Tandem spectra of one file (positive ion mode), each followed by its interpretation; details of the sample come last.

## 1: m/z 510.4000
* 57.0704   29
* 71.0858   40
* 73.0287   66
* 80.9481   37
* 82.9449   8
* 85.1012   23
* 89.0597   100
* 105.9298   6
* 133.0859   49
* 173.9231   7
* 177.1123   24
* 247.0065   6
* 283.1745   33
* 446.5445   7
Likely formula C26H52O8 ([M+NH4]+, ion C26H56NO8+). Likely class: Carboxylic acids and derivatives. Retention 5.4 min.
Peaks: 57.0704 C4H9+; 71.0858 C5H11+; 73.0287 C3H5O2+; 85.1012 C6H13+; 89.0597 C4H9O2+; 133.0859 C6H13O3+; 177.1123 C8H17O4+; 283.1745 C12H27O7+
Candidates for C26H52O8 [M+NH4]+, with the chance of each: CCCCCCCCCCCCCOCCOCCOCCOCCOCCOCCOC=O (in silico): 0.05; CCCCCCCCCCCCCC(=O)OCCOCCOCCOCCOCCOCCO: 0.05; something else: 0.90

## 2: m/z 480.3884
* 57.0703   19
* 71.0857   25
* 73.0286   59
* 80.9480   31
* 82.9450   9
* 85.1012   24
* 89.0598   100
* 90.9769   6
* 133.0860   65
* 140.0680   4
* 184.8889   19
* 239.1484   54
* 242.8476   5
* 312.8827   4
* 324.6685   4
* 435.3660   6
Likely formula C25H50O7 ([M+NH4]+, ion C25H54NO7+). Retention 5.7 min.
Peaks: 57.0703 C4H9+; 71.0857 C5H11+; 73.0286 C3H5O2+; 85.1012 C6H13+; 239.1484 C10H23O6+; 435.3660 C24H51O6+ loss of CH3NO
Candidates for C25H50O7 [M+NH4]+, with the chance of each: CCCCCCCCCCCCCCOCCOCCOCCOCCOCCOC=O (in silico): 0.11; CCCCCCCCCCCCCOCCOCCOCCOCCOCCOC(C)=O: 0.05; something else: 0.84

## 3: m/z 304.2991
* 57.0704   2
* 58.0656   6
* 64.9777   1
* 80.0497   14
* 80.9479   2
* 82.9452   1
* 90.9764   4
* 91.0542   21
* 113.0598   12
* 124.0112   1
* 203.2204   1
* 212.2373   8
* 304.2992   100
[M]+ of C21H38N: Benzododecinium, CCCCCCCCCCCC[N+](C)(C)Cc1ccccc1, or an isomer much like it. Retention 5.4 min.
Peaks: 57.0704 C4H9+; 58.0656 C3H8N+; 80.0497 C5H6N+; 91.0542 C7H7+; 212.2373 C14H30N+ loss of C7H8; 304.2992 C21H38N+ (precursor)
Candidates for C21H38N [M]+, with the chance of each: Benzododecinium, CCCCCCCCCCCC[N+](C)(C)Cc1ccccc1: 0.97; something else: 0.03

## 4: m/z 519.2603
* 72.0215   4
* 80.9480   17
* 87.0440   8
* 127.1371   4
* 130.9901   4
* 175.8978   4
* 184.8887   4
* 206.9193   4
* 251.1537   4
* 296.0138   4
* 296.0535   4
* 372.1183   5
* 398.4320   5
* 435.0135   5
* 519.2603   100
No annotation. Retention 5.8 min.

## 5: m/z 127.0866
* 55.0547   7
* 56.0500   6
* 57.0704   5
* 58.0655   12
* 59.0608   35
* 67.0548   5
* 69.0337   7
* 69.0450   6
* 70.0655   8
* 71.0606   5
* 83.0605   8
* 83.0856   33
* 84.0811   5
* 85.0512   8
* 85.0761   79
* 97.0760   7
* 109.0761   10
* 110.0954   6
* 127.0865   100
Composition C6H11N2O+; not identified further. Retention 5.8 min.
Peaks: 55.0547 C4H7+ loss of C2H4N2O; 56.0500 C3H6N+ loss of C3H5NO; 57.0704 C4H9+ loss of C2H2N2O; 58.0655 C3H8N+ loss of C3H3NO; 59.0608 C2H7N2+ loss of C4H4O; 67.0548 C5H7+ loss of CH4N2O; 69.0337 C4H5O+ loss of C2H6N2; 69.0450 C3H5N2+ loss of C3H6O; 70.0655 C4H8N+ loss of C2H3NO; 71.0606 C3H7N2+ loss of C3H4O; 83.0605 C4H7N2+ loss of C2H4O; 84.0811 C5H10N+ loss of HNCO; 85.0761 C4H9N2+ loss of C2H2O; 97.0760 C5H9N2+ loss of CH2O; 109.0761 C6H9N2+ loss of H2O; 127.0865 C6H11N2O+ (precursor)

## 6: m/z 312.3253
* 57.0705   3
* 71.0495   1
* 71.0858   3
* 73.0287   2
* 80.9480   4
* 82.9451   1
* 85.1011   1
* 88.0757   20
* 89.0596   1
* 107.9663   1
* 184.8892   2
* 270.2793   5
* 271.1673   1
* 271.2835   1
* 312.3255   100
Likely formula C20H41NO ([M+H]+, ion C20H42NO+). Retention 5.9 min.
Peaks: 57.0705 C4H9+; 71.0495 C4H7O+; 71.0858 C5H11+; 85.1011 C6H13+; 88.0757 C4H10NO+; 270.2793 C17H36NO+ loss of C3H6; 312.3255 C20H42NO+ (precursor)
Candidates for C20H41NO [M+H]+, with the chance of each: N-hexadecylbutanamide, CCCCCCCCCCCCCCCCNC(=O)CCC: 0.35; N-hexadecyl-2-methylpropanamide, CCCCCCCCCCCCCCCCNC(=O)C(C)C: 0.04; something else: 0.61

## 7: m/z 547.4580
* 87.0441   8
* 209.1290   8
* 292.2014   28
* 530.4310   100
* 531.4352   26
Tentative composition C32H59N4O3+. Retention 6.0 min.
Peaks: 87.0441 C4H7O2+; 209.1290 C11H17N2O2+; 292.2014 C16H26N3O2+; 530.4310 C32H56N3O3+ loss of NH3

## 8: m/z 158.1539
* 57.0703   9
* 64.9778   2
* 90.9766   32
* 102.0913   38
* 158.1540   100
Likely formula C9H19NO ([M+H]+, ion C9H20NO+). Retention 5.7 min.
Peaks: 57.0703 C4H9+; 102.0913 C5H12NO+ loss of C4H8; 158.1540 C9H20NO+ (precursor)
Candidates for C9H19NO [M+H]+, with the chance of each: 3-methyl-N-(2-methylpropyl)butanamide, CC(C)CNC(=O)CC(C)C: 0.04; N,N-dibutylformamide, CCCCN(C=O)CCCC: 0.04; N-(2-methylpropyl)pentanamide, CCCCC(=O)NCC(C)C: 0.04; something else: 0.88

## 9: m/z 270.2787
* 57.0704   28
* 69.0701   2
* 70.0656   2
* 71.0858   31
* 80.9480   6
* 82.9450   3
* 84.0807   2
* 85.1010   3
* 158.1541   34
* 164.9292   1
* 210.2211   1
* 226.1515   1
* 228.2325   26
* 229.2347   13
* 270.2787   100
Likely formula C17H35NO ([M+H]+, ion C17H36NO+). Retention 5.4 min.
Peaks: 57.0704 C4H9+; 69.0701 C5H9+; 70.0656 C4H8N+; 71.0858 C5H11+; 84.0807 C5H10N+; 85.1010 C6H13+; 158.1541 C9H20NO+; 210.2211 C14H28N+ loss of C3H8O; 228.2325 C14H30NO+ loss of C3H6; 270.2787 C17H36NO+ (precursor)

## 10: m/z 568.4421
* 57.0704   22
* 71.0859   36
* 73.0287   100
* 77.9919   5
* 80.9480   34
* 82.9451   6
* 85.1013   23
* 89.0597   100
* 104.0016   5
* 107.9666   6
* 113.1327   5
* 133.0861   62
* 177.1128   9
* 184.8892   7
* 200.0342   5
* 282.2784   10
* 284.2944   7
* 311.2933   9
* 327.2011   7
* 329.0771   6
Likely formula C29H58O9 ([M+NH4]+, ion C29H62NO9+). Retention 5.7 min.
Peaks: 57.0704 C4H9+; 71.0859 C5H11+; 73.0287 C3H5O2+; 85.1013 C6H13+; 89.0597 C4H9O2+; 113.1327 C8H17+; 133.0861 C6H13O3+; 177.1128 C8H17O4+; 282.2784 C18H36NO+; 284.2944 C18H38NO+; 311.2933 C20H39O2+; 327.2011 C14H31O8+

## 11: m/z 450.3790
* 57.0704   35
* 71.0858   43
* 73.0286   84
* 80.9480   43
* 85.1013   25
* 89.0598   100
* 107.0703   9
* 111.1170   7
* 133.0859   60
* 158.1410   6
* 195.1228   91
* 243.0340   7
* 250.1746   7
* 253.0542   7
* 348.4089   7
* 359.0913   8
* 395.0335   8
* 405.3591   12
Likely formula C24H48O6 ([M+NH4]+, ion C24H52NO6+). Likely class: Carboxylic acids and derivatives. Retention 5.9 min.
Peaks: 57.0704 C4H9+; 71.0858 C5H11+; 73.0286 C3H5O2+; 85.1013 C6H13+; 107.0703 C4H11O3+; 111.1170 C8H15+; 195.1228 C8H19O5+; 405.3591 C23H49O5+ loss of CH3NO
Candidates for C24H48O6 [M+NH4]+, with the chance of each: CCCCCCCCCCCCCCCOCCOCCOCCOCCOC=O (in silico): 0.20; something else: 0.80

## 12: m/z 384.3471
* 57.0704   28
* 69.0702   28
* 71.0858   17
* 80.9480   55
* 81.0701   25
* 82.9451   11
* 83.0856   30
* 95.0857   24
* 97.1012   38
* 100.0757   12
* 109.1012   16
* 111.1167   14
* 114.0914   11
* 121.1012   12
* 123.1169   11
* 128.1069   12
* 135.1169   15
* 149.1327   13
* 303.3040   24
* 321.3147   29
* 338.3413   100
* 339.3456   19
Likely formula C23H45NO3 ([M+H]+, ion C23H46NO3+). Retention 5.7 min.
Peaks: 57.0704 C4H9+; 69.0702 C5H9+; 71.0858 C5H11+; 81.0701 C6H9+; 83.0856 C6H11+; 95.0857 C7H11+; 97.1012 C7H13+; 100.0757 C5H10NO+; 109.1012 C8H13+; 111.1167 C8H15+; 114.0914 C6H12NO+; 121.1012 C9H13+; 123.1169 C9H15+; 128.1069 C7H14NO+; 135.1169 C10H15+; 149.1327 C11H17+; 303.3040 C22H39+ loss of CH7NO3; 321.3147 C22H41O+ loss of CH5NO2; 338.3413 C22H44NO+ loss of CH2O2

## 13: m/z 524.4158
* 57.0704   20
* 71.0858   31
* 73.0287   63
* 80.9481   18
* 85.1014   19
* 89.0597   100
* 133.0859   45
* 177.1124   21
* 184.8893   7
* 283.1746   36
Likely formula C27H54O8 ([M+NH4]+, ion C27H58NO8+). Retention 5.7 min.
Peaks: 57.0704 C4H9+; 71.0858 C5H11+; 73.0287 C3H5O2+; 85.1014 C6H13+; 283.1746 C12H27O7+
Candidates for C27H54O8 [M+NH4]+, with the chance of each: CCCCCCCCCCCCCCOCCOCCOCCOCCOCCOCCOC=O (in silico): 0.14; something else: 0.86

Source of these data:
Sample origin: Leptospira
Mass spectrometer: Q Exactive
Preparation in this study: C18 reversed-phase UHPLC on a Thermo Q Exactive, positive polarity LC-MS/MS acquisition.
Run details: method: C18 RP-UHPLC Q Exactive positive mode
Accession: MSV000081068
